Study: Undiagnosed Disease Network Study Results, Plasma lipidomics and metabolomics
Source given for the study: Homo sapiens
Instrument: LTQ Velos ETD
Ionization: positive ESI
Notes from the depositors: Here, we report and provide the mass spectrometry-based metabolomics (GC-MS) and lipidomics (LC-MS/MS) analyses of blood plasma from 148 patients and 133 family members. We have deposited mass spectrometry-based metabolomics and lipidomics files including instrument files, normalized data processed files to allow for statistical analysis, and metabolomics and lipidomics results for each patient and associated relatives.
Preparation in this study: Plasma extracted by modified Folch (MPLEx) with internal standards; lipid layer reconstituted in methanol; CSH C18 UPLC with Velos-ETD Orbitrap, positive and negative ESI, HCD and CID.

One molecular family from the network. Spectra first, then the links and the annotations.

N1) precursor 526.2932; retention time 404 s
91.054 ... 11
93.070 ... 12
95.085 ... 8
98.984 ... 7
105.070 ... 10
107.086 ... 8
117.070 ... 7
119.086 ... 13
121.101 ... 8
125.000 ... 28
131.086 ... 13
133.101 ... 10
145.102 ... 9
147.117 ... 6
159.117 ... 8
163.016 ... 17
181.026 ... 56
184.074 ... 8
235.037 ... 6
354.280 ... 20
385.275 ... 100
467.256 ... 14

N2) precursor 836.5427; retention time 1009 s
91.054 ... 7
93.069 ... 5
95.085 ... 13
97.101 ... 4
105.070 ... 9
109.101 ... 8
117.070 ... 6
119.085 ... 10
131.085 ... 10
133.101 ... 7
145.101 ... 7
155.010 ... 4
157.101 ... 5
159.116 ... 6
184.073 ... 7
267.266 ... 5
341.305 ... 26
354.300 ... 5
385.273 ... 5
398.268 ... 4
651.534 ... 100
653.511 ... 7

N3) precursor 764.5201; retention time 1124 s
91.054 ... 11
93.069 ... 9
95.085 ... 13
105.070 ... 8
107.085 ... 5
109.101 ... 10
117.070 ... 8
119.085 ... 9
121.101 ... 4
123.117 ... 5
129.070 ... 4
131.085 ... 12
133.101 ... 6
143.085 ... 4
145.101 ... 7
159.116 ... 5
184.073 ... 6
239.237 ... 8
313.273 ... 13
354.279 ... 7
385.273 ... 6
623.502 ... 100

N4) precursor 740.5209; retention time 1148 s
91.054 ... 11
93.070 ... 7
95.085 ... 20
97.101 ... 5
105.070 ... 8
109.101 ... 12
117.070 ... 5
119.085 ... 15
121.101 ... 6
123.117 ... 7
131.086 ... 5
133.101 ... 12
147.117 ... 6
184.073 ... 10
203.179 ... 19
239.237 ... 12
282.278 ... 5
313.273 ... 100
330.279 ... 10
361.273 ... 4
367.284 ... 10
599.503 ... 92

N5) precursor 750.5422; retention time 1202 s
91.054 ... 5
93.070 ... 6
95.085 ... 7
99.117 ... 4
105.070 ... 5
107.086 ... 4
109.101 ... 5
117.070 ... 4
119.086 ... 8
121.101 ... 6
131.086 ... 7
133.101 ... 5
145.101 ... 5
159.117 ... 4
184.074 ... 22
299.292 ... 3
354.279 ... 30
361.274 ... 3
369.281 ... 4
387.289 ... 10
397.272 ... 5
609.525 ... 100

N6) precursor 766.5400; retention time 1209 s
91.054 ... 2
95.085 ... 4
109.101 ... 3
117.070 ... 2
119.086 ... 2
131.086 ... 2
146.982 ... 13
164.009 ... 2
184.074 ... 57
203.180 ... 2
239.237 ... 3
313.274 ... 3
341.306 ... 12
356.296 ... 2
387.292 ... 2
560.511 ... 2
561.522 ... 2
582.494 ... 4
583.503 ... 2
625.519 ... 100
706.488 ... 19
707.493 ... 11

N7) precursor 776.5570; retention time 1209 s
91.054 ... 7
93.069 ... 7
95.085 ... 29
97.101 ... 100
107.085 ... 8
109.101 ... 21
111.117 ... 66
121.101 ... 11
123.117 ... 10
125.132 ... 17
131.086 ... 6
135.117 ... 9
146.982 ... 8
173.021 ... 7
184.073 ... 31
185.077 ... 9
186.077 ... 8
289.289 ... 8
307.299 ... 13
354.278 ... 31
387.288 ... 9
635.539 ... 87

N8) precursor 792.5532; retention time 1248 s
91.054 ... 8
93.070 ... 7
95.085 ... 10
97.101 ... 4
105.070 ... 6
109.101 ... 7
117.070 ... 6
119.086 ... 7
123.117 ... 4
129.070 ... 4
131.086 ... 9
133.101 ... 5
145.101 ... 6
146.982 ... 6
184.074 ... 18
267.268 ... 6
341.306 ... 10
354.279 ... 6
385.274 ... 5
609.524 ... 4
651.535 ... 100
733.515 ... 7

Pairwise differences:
N2 = N8 +CO2 (43.990)
N8 = N3 +C2H4 (28.033)
N8 = N6 +C2H2 (26.013)
N8 = N1 +C18H34O (266.260)
N8 = N7 +O (15.996)
N3 = N4 +C2 (23.999)
N3 = N5 +O -H2 (13.978)

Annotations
N2: PS 40:6, C46H78NO10P, [M+H]+; phosphatidylserine by its class-specific fragments.
N8: The ion is C45H79NO8P+. Likely class: Glycerophospholipids.
N3: The ion is C43H75NO8P+. Likely class: Glycerophospholipids.
N6: The ion is C43H77NO8P+. Likely class: Glycerophospholipids.
N1: Peaks explained: 467.256 C25H40O6P+, 385.275 C25H37O3+, 354.280 C24H36NO+, 181.026 C5H10O5P+, 163.016 C5H8O4P+, 125.000 C2H6O4P+. The ion is C27H45NO7P+. Likely class: Glycerophospholipids.
N7: The ion is C45H79NO7P+.
N4: The ion is C41H75NO8P+. Likely class: Glycerophospholipids.
N5: The ion is C43H77NO7P+. Likely class: Glycerophospholipids.
